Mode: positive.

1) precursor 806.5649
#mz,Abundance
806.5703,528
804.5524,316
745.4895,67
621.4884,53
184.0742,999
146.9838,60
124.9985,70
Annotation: Likely formula C46H80NO8P ([M+H]+, ion C46H81NO8P+). Class: Glycerophospholipids. Retention 492 s.
Peak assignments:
  806.5703 = precursor
  184.0742 = C5H15NO4P+
  146.9838 = C4H4O4P+

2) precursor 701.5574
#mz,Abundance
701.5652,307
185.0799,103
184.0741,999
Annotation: SM 34:2;O2, C39H77N2O6P, [M+H]+; sphingomyelin by its class-specific fragments. Retention 549 s.
Peak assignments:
  701.5652 = precursor
  184.0741 = C5H15NO4P+

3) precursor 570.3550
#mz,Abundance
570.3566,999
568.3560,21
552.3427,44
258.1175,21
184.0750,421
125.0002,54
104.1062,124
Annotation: lysophosphatidylcholine; LPC 22:5; C30H52NO7P; [M+H]+. Retention 256 s.
Peak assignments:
  570.3566 = precursor
  552.3427 = C30H51NO6P+ loss of H2O
  125.0002 = C2H6O4P+
  104.1062 = C5H14NO+

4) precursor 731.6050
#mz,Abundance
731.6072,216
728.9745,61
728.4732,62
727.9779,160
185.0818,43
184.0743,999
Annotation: Lipid: SM 36:1;O2 (C41H83N2O6P, [M+H]+). Retention 612 s.
Peak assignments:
  731.6072 = precursor
  184.0743 = C5H15NO4P+

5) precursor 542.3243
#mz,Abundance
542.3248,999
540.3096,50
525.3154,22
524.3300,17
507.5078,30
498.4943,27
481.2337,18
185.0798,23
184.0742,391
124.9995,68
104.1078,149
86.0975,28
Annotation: Lipid: LPC 20:5 (C28H48NO7P, [M+H]+). Retention 211 s.
Peak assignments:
  542.3248 = precursor
  184.0742 = C5H15NO4P+
  124.9995 = C2H6O4P+
  104.1078 = C5H14NO+
  86.0975 = C5H12N+

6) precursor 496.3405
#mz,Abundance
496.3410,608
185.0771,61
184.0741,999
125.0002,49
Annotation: The ion is C24H51NO7P+. Class: Glycerophospholipids. Retention 236 s.
Peak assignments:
  496.3410 = precursor
  184.0741 = C5H15NO4P+
  125.0002 = C2H6O4P+

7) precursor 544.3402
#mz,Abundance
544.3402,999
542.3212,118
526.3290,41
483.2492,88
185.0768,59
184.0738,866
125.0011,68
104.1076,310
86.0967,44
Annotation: Fragments are those of a lysophosphatidylcholine. Mass fits LPC 20:4, C28H50NO7P, as [M+H]+. Retention 231 s.
Peak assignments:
  544.3402 = precursor
  526.3290 = C28H49NO6P+ loss of H2O
  184.0738 = C5H15NO4P+
  125.0011 = C2H6O4P+
  104.1076 = C5H14NO+
  86.0967 = C5H12N+

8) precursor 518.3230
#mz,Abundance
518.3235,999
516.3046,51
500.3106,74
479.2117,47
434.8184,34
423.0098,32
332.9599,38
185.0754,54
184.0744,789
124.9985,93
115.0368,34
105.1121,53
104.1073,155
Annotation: lysophosphatidylcholine; LPC 18:3; C26H48NO7P; [M+H]+. Retention 209 s.
Peak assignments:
  518.3235 = precursor
  500.3106 = C26H47NO6P+ loss of H2O
  184.0744 = C5H15NO4P+
  104.1073 = C5H14NO+

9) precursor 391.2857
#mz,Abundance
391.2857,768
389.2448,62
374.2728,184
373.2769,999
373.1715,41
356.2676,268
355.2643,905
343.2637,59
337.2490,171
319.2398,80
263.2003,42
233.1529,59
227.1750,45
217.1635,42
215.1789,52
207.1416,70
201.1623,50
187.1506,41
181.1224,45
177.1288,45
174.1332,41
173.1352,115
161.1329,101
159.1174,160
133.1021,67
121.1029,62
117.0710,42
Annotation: Level 3: C24H38O4 | [M+H]+ | 3a,7k-chenodeoxy-cholic-acid or isomer | CC12CCC3C(C(=O)CC4CC(O)CCC43C)C1CCC2C(C)CCC(=O)O. Compound class: Lipids and lipid-like molecules / Steroids and steroid derivatives. Retention 167 s.
Peak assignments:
  391.2857 = precursor
  373.2769 = C24H37O3+ loss of H2O
  355.2643 = C24H35O2+ loss of 2 H2O
  159.1174 = C12H15+

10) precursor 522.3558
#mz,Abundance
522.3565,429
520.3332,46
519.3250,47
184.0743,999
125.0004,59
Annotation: Lipid: LPC 18:1 (C26H52NO7P, [M+H]+). Retention 251 s.
Peak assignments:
  522.3565 = precursor
  184.0743 = C5H15NO4P+
  125.0004 = C2H6O4P+

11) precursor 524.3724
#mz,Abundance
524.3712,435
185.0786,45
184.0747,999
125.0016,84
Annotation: The ion is C26H55NO7P+. Class: Glycerophospholipids. Retention 291 s.

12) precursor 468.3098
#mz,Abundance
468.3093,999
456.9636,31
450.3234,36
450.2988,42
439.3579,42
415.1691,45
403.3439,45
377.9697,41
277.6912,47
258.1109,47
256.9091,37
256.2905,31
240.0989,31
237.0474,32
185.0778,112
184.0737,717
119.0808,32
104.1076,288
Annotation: LPC 14:0, C22H46NO7P, [M+H]+; lysophosphatidylcholine by its class-specific fragments. Retention 205 s.
Peak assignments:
  468.3093 = precursor
  450.2988 = C22H45NO6P+ loss of H2O
  258.1109 = C8H21NO6P+
  240.0989 = C8H19NO5P+
  184.0737 = C5H15NO4P+
  104.1076 = C5H14NO+

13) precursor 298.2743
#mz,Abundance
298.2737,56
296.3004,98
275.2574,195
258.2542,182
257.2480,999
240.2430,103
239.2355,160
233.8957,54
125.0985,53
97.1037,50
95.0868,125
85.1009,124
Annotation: The ion is C18H36NO2+. Retention 440 s.
Peak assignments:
  298.2737 = precursor
  257.2480 = C16H33O2+ loss of C2H3N
  239.2355 = C16H31O+ loss of C2H5NO
  95.0868 = C7H11+
  85.1009 = C6H13+

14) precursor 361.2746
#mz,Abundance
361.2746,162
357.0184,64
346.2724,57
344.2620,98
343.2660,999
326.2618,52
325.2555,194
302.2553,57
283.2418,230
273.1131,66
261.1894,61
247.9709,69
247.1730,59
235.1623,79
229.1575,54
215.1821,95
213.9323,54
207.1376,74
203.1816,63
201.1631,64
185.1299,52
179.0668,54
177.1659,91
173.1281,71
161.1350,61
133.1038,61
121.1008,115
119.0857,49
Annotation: The ion is C23H37O3+. Retention 192 s.
Peak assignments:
  361.2746 = precursor
  343.2660 = C23H35O2+ loss of H2O
  325.2555 = C23H33O+ loss of 2 H2O
  283.2418 = C21H31+ loss of C2H6O3
  229.1575 = C16H21O+ loss of C7H16O2
  207.1376 = C13H19O2+ loss of C10H18O
  203.1816 = C15H23+ loss of C8H14O3
  201.1631 = C15H21+ loss of C8H16O3
  121.1008 = C9H13+
  119.0857 = C9H11+

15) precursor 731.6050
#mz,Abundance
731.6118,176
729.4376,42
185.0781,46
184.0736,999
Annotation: Level 3: SM 36:1;O2 | C41H83N2O6P | [M+H]+. Retention 579 s.
Peak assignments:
  731.6118 = precursor
  184.0736 = C5H15NO4P+

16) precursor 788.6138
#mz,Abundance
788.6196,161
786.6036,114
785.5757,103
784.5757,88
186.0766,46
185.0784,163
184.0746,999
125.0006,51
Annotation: PC 36:1, C44H86NO8P, [M+H]+; phosphatidylcholine by its class-specific fragments. Retention 509 s.
Peak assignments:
  788.6196 = precursor
  125.0006 = C2H6O4P+

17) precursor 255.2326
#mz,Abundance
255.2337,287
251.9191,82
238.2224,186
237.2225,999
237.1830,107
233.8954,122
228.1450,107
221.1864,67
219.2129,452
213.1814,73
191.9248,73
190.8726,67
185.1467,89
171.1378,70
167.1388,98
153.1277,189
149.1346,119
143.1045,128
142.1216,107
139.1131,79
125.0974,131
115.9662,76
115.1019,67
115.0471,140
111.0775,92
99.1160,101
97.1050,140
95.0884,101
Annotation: The ion is C16H31O2+. Retention 379 s.
Peak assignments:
  255.2337 = precursor
  237.2225 = C16H29O+ loss of H2O
  219.2129 = C16H27+ loss of 2 H2O
  171.1378 = C10H19O2+ loss of C6H12
  153.1277 = C10H17O+ loss of C6H14O
  139.1131 = C9H15O+ loss of C7H16O
  125.0974 = C8H13O+ loss of C8H18O
  99.1160 = C7H15+ loss of C9H16O2

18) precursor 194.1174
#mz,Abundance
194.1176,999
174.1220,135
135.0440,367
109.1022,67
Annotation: The ion is C11H16NO2+. Retention 485 s.
Peak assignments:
  194.1176 = precursor
  135.0440 = C8H7O2+ loss of C3H9N
  109.1022 = C8H13+ loss of C3H3NO2

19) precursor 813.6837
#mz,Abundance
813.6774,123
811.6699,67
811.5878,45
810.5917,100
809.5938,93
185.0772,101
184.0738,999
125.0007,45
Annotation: SM 42:2;O2, C47H93N2O6P, [M+H]+; sphingomyelin by its class-specific fragments. Retention 588 s.
Peak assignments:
  813.6774 = precursor
  184.0738 = C5H15NO4P+
  125.0007 = C2H6O4P+

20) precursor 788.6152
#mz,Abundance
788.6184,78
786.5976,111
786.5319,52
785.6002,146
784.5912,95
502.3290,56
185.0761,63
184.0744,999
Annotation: PC 36:1, C44H86NO8P, [M+H]+; phosphatidylcholine by its class-specific fragments. Retention 566 s.
Peak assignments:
  788.6184 = precursor
  502.3290 = C26H49NO6P+
  184.0744 = C5H15NO4P+

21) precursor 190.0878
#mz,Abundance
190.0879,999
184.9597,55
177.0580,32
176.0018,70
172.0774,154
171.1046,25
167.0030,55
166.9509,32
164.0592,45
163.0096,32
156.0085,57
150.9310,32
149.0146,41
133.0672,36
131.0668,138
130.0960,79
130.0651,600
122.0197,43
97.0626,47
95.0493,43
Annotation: Likely formula C11H11NO2 ([M+H]+, ion C11H12NO2+). Class: Indoles and derivatives. Retention 143 s.
Peak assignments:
  190.0879 = precursor
  172.0774 = C11H10NO+ loss of H2O
  130.0651 = C9H8N+ loss of C2H4O2
  95.0493 = C6H7O+ loss of C5H5NO
Structure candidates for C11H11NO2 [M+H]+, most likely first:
  Indole-3-propionic acid, O=C(O)CCc1c[nH]c2ccccc12 (0.34)
  something else (0.66)

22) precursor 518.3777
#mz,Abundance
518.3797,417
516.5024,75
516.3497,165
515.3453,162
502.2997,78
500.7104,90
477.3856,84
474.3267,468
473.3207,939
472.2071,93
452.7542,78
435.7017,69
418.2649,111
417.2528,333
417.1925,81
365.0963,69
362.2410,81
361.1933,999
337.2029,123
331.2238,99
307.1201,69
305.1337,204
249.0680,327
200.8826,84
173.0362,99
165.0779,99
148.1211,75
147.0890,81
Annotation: No confident match or formula. Retention 558 s.

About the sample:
Organism: Mus musculus
Acquired on: Bruker impact HD (Q-TOF)
Time: embryonic day 17.5
Material: serum
Data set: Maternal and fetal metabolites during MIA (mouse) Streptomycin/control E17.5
